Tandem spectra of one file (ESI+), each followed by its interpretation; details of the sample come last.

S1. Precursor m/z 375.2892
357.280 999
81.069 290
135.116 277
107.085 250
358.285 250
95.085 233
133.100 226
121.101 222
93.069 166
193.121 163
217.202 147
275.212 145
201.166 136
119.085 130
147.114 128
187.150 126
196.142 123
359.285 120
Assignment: The ion is C24H39O3+. tR 276 s.
Peak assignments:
- m/z 81.069 C6H9+
- m/z 93.069 C7H9+
- m/z 95.085 C7H11+
- m/z 107.085 C8H11+
- m/z 119.085 C9H11+
- m/z 121.101 C9H13+
- m/z 133.100 C10H13+
- m/z 135.116 C10H15+
- m/z 193.121 C12H17O2+
- m/z 357.280 C24H37O2+ (loss of H2O)

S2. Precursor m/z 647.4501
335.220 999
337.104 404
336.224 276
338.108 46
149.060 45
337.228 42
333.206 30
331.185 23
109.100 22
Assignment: The ion is C36H64NaO8+. tR 279 s.
Peak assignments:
- m/z 149.060 C9H9O2+
- m/z 335.220 C20H31O4+

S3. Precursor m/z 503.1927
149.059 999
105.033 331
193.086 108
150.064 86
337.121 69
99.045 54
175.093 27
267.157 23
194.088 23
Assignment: Likely formula C26H30O10 ([M+H]+, ion C26H31O10+). tR 293 s.
Peak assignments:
- m/z 99.045 C5H7O2+
- m/z 105.033 C7H5O+
- m/z 149.059 C9H9O2+
- m/z 193.086 C11H13O3+
- m/z 337.121 C24H17O2+
Ranked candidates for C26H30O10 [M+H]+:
- 0.22 O=C(CCC(=O)OCCOCCOC(=O)c1ccccc1)OCCOCCOC(=O)c1ccccc1 (in silico)
- 0.78 something else

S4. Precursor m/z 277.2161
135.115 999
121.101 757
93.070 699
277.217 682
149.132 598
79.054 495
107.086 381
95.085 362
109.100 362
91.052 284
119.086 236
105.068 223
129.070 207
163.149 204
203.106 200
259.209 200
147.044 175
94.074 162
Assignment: The ion is C18H29O2+. tR 294 s.
Peak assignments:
- m/z 79.054 C6H7+
- m/z 93.070 C7H9+
- m/z 95.085 C7H11+
- m/z 107.086 C8H11+
- m/z 109.100 C8H13+
- m/z 119.086 C9H11+
- m/z 121.101 C9H13+
- m/z 129.070 C10H9+
- m/z 135.115 C10H15+
- m/z 149.132 C11H17+
- m/z 277.217 precursor

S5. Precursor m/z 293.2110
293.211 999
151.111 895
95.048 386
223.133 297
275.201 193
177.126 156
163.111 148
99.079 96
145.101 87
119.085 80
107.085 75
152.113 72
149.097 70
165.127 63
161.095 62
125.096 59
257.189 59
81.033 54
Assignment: The ion is C18H29O3+. tR 295 s.
Peak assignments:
- m/z 81.033 C5H5O+
- m/z 95.048 C6H7O+
- m/z 99.079 C6H11O+
- m/z 107.085 C8H11+
- m/z 119.085 C9H11+
- m/z 125.096 C8H13O+
- m/z 145.101 C11H13+
- m/z 151.111 C10H15O+
- m/z 161.095 C11H13O+
- m/z 163.111 C11H15O+
- m/z 165.127 C11H17O+
- m/z 177.126 C12H17O+
- m/z 223.133 C13H19O3+ (loss of C5H10)
- m/z 257.189 C18H25O+ (loss of 2 H2O)
- m/z 293.211 precursor

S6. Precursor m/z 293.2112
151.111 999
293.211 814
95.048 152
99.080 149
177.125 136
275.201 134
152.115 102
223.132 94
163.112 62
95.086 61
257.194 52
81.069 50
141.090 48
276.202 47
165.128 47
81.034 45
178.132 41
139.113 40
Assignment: The ion is C18H29O3+. tR 296 s.
Peak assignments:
- m/z 81.034 C5H5O+
- m/z 81.069 C6H9+
- m/z 95.048 C6H7O+
- m/z 95.086 C7H11+
- m/z 99.080 C6H11O+
- m/z 141.090 C8H13O2+
- m/z 151.111 C10H15O+
- m/z 163.112 C11H15O+
- m/z 223.132 C13H19O3+ (loss of C5H10)
- m/z 275.201 C18H27O2+ (loss of H2O)
- m/z 293.211 precursor

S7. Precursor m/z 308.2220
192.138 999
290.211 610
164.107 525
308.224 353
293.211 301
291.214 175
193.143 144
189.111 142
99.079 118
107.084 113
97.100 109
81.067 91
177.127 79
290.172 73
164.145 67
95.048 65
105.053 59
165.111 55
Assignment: Likely formula C18H29NO3 ([M+H]+, ion C18H30NO3+). tR 299 s.
Peak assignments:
- m/z 95.048 C6H7O+
- m/z 97.100 C7H13+
- m/z 99.079 C6H11O+
- m/z 107.084 C8H11+
- m/z 164.107 C10H14NO+
- m/z 177.127 C12H17O+
- m/z 192.138 C12H18NO+
- m/z 290.211 C18H28NO2+ (loss of H2O)
- m/z 308.224 precursor
Ranked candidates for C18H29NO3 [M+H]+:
- 0.15 CCCCCc1ccc(C(=O)CCCCCCCC(=O)O)[nH]1 (in silico)
- 0.85 something else

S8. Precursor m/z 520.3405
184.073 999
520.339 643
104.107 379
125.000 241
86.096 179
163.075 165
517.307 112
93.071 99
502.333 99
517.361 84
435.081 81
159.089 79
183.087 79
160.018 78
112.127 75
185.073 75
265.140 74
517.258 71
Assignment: [M+H]+ of LPC 18:2, C26H50NO7P (rule-based lipid annotation). The chain is known only by its carbons and double bonds. tR 299 s.
Peak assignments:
- m/z 86.096 C5H12N+
- m/z 104.107 C5H14NO+
- m/z 125.000 C2H6O4P+
- m/z 163.075 C10H11O2+
- m/z 184.073 C5H15NO4P+
- m/z 520.339 precursor

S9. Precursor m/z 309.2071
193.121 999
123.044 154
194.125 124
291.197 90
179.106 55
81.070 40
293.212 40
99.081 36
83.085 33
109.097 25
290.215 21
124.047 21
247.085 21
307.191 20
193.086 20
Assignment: The ion is C18H29O4+. tR 305 s.
Peak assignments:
- m/z 81.070 C6H9+
- m/z 123.044 C7H7O2+
- m/z 179.106 C11H15O2+
- m/z 193.121 C12H17O2+

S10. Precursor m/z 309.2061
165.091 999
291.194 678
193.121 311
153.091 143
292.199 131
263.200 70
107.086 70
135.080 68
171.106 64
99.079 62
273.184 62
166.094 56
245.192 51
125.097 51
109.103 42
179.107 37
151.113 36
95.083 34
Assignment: The ion is C18H29O4+. tR 308 s.
Peak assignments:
- m/z 107.086 C8H11+
- m/z 135.080 C9H11O+
- m/z 153.091 C9H13O2+
- m/z 165.091 C10H13O2+
- m/z 193.121 C12H17O2+
- m/z 263.200 C17H27O2+ (loss of CH2O2)
- m/z 273.184 C18H25O2+ (loss of 2 H2O)
- m/z 291.194 C18H27O3+ (loss of H2O)

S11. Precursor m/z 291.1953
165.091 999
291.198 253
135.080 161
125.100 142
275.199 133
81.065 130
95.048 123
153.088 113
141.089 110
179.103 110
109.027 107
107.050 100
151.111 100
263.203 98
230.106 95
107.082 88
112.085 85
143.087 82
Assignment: The ion is C18H27O3+. tR 308 s.
Peak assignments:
- m/z 95.048 C6H7O+
- m/z 135.080 C9H11O+
- m/z 151.111 C10H15O+
- m/z 165.091 C10H13O2+
- m/z 291.198 precursor

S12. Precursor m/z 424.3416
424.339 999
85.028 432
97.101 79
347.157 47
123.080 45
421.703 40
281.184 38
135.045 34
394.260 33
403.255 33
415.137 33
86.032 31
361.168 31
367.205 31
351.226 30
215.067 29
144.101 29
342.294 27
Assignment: The ion is C25H46NO4+. Class: Fatty Acyls. tR 311 s.
Peak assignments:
- m/z 85.028 C4H5O2+
- m/z 97.101 C7H13+
- m/z 123.080 C8H11O+
- m/z 144.101 C7H14NO2+
- m/z 424.339 precursor

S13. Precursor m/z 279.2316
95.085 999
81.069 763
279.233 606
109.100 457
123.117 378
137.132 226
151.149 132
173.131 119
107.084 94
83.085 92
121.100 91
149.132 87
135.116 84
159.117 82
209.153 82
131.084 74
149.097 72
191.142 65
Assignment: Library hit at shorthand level: FA 18:3 | C18H30O2 | [M+H]+. The chain is known only by its carbons and double bonds. tR 314 s.
Peak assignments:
- m/z 81.069 C6H9+
- m/z 83.085 C6H11+
- m/z 95.085 C7H11+
- m/z 107.084 C8H11+
- m/z 109.100 C8H13+
- m/z 121.100 C9H13+
- m/z 123.117 C9H15+
- m/z 131.084 C10H11+
- m/z 135.116 C10H15+
- m/z 137.132 C10H17+
- m/z 149.132 C11H17+
- m/z 151.149 C11H19+
- m/z 191.142 C13H19O+ (loss of C5H12O)
- m/z 209.153 C13H21O2+ (loss of C5H10)
- m/z 279.233 precursor

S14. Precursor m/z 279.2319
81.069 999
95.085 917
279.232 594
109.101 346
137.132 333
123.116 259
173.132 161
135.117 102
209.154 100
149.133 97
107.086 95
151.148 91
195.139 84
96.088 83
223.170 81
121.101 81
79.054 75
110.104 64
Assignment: FA 18:3, C18H30O2, [M+H]+ (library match). tR 316 s.
Peak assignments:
- m/z 79.054 C6H7+
- m/z 81.069 C6H9+
- m/z 95.085 C7H11+
- m/z 107.086 C8H11+
- m/z 109.101 C8H13+
- m/z 121.101 C9H13+
- m/z 123.116 C9H15+
- m/z 135.117 C10H15+
- m/z 137.132 C10H17+
- m/z 151.148 C11H19+
- m/z 209.154 C13H21O2+ (loss of C5H10)
- m/z 223.170 C14H23O2+ (loss of C4H8)
- m/z 279.232 precursor

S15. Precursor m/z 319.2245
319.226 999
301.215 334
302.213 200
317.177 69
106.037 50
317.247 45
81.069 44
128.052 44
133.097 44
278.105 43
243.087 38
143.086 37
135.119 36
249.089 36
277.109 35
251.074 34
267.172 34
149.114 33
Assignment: Not annotated. tR 316 s.

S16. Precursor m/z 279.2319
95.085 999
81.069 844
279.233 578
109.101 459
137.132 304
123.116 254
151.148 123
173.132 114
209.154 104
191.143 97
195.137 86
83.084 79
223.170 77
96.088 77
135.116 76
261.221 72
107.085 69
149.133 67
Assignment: [M+H]+ of FA 18:3, C18H30O2; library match, given at the level the spectrum supports. Double-bond position and branching are not determined. tR 316 s.
Peak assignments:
- m/z 81.069 C6H9+
- m/z 83.084 C6H11+
- m/z 95.085 C7H11+
- m/z 107.085 C8H11+
- m/z 109.101 C8H13+
- m/z 123.116 C9H15+
- m/z 135.116 C10H15+
- m/z 137.132 C10H17+
- m/z 149.133 C11H17+
- m/z 151.148 C11H19+
- m/z 191.143 C13H19O+ (loss of C5H12O)
- m/z 195.137 C12H19O2+ (loss of C6H12)
- m/z 209.154 C13H21O2+ (loss of C5H10)
- m/z 223.170 C14H23O2+ (loss of C4H8)
- m/z 261.221 C18H29O+ (loss of H2O)
- m/z 279.233 precursor

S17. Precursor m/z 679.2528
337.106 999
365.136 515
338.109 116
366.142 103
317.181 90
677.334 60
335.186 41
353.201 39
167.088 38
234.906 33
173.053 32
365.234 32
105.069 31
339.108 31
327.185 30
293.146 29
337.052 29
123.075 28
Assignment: No annotation. tR 321 s.

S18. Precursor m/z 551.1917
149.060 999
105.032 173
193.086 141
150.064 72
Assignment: The ion is C30H31O10+. Class: Benzene and substituted derivatives. tR 323 s.
Peak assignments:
- m/z 105.032 C7H5O+
- m/z 149.060 C9H9O2+
- m/z 193.086 C11H13O3+

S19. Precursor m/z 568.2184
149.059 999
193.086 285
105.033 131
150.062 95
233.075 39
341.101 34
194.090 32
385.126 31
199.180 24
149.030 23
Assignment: Likely formula C30H30O10 ([M+NH4]+, ion C30H34NO10+). tR 323 s.
Peak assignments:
- m/z 105.033 C7H5O+
- m/z 149.059 C9H9O2+
- m/z 193.086 C11H13O3+
Ranked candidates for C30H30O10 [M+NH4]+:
- 0.19 O=C(OCCOCCOC(=O)c1ccccc1C(=O)OCCOCCOC(=O)c1ccccc1)c1ccccc1 (in silico)
- 0.81 something else

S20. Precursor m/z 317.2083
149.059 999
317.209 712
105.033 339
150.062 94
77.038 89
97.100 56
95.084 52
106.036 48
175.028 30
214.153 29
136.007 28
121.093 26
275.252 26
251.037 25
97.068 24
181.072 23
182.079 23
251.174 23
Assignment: The ion is C18H30NaO3+. This ion alone may not settle the call. tR 324 s.
Peak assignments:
- m/z 77.038 C6H5+
- m/z 97.100 C7H13+
- m/z 105.033 C7H5O+
- m/z 149.059 C9H9O2+
- m/z 317.209 precursor

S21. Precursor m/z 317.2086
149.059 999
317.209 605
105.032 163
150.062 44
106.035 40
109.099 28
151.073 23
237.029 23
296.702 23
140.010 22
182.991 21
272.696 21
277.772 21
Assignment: The ion is C18H30NaO3+. This ion alone may not settle the call. tR 325 s.
Peak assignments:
- m/z 149.059 C9H9O2+
- m/z 317.209 precursor

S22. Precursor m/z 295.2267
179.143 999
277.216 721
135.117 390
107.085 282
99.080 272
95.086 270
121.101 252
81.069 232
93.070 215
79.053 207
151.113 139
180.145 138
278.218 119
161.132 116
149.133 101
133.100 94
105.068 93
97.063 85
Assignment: Level 3: C18H30O3 | [M+H]+ | FA 18:3;O or isomer. tR 326 s.
Peak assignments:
- m/z 79.053 C6H7+
- m/z 81.069 C6H9+
- m/z 93.070 C7H9+
- m/z 95.086 C7H11+
- m/z 97.063 C6H9O+
- m/z 99.080 C6H11O+
- m/z 105.068 C8H9+
- m/z 107.085 C8H11+
- m/z 121.101 C9H13+
- m/z 133.100 C10H13+
- m/z 135.117 C10H15+
- m/z 149.133 C11H17+
- m/z 161.132 C12H17+
- m/z 179.143 C12H19O+
- m/z 277.216 C18H29O2+ (loss of H2O)

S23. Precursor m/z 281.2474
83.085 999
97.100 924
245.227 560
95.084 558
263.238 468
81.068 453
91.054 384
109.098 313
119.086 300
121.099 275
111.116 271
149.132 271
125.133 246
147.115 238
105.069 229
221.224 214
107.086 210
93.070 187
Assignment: The ion is C18H33O2+. tR 329 s.
Peak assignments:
- m/z 83.085 C6H11+
- m/z 91.054 C7H7+
- m/z 93.070 C7H9+
- m/z 95.084 C7H11+
- m/z 97.100 C7H13+
- m/z 105.069 C8H9+
- m/z 107.086 C8H11+
- m/z 111.116 C8H15+
- m/z 119.086 C9H11+
- m/z 125.133 C9H17+
- m/z 149.132 C11H17+
- m/z 221.224 C16H29+ (loss of C2H4O2)
- m/z 245.227 C18H29+ (loss of 2 H2O)

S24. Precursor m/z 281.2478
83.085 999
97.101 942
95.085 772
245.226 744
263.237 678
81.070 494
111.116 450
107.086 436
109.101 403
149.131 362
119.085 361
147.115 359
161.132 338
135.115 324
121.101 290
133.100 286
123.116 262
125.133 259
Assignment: The ion is C18H33O2+. tR 330 s.
Peak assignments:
- m/z 81.070 C6H9+
- m/z 83.085 C6H11+
- m/z 95.085 C7H11+
- m/z 97.101 C7H13+
- m/z 107.086 C8H11+
- m/z 109.101 C8H13+
- m/z 111.116 C8H15+
- m/z 119.085 C9H11+
- m/z 121.101 C9H13+
- m/z 123.116 C9H15+
- m/z 133.100 C10H13+
- m/z 135.115 C10H15+
- m/z 147.115 C11H15+
- m/z 245.226 C18H29+ (loss of 2 H2O)
- m/z 263.237 C18H31O+ (loss of H2O)

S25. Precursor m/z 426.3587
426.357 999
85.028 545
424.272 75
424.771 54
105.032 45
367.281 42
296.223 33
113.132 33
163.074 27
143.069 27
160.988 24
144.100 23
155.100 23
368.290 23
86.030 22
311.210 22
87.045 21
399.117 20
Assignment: The ion is C25H48NO4+. tR 334 s.
Peak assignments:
- m/z 85.028 C4H5O2+
- m/z 105.032 C7H5O+
- m/z 113.132 C8H17+
- m/z 143.069 C7H11O3+
- m/z 163.074 C10H11O2+
- m/z 296.223 C17H30NO3+
- m/z 367.281 C22H39O4+ (loss of C3H9N)
- m/z 426.357 precursor

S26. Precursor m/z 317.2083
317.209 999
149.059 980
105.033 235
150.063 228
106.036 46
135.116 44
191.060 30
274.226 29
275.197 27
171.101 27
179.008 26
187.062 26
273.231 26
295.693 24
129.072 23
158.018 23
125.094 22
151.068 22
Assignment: The ion is C18H30NaO3+. This ion alone may not settle the call. tR 334 s.
Peak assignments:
- m/z 105.033 C7H5O+
- m/z 135.116 C10H15+
- m/z 149.059 C9H9O2+
- m/z 317.209 precursor

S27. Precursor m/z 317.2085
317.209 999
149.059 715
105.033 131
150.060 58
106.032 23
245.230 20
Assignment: The ion is C18H30NaO3+. This ion alone may not settle the call. tR 335 s.
Peak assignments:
- m/z 105.033 C7H5O+
- m/z 149.059 C9H9O2+
- m/z 317.209 precursor

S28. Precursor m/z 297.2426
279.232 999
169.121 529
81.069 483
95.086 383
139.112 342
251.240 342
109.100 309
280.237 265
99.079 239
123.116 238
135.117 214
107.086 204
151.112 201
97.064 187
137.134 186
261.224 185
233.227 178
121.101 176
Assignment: The ion is C18H33O3+. tR 345 s.
Peak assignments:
- m/z 81.069 C6H9+
- m/z 95.086 C7H11+
- m/z 97.064 C6H9O+
- m/z 99.079 C6H11O+
- m/z 107.086 C8H11+
- m/z 109.100 C8H13+
- m/z 121.101 C9H13+
- m/z 123.116 C9H15+
- m/z 135.117 C10H15+
- m/z 139.112 C9H15O+
- m/z 169.121 C10H17O2+
- m/z 279.232 C18H31O2+ (loss of H2O)

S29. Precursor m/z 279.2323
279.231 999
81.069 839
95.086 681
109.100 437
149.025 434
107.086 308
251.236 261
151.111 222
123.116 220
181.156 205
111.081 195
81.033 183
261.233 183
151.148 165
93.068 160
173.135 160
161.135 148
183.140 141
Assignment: The ion is C18H31O2+. tR 347 s.
Peak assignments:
- m/z 81.033 C5H5O+
- m/z 81.069 C6H9+
- m/z 95.086 C7H11+
- m/z 109.100 C8H13+
- m/z 111.081 C7H11O+
- m/z 123.116 C9H15+
- m/z 151.111 C10H15O+
- m/z 151.148 C11H19+
- m/z 251.236 C17H31O+ (loss of CO)
- m/z 279.231 precursor

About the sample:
Source: Homo sapiens
Instrument: maXis
Clinical group: born by C-section
Extract: 90% EtOH
Material: stool
Treatment: antibiotic use within <6 months
Title: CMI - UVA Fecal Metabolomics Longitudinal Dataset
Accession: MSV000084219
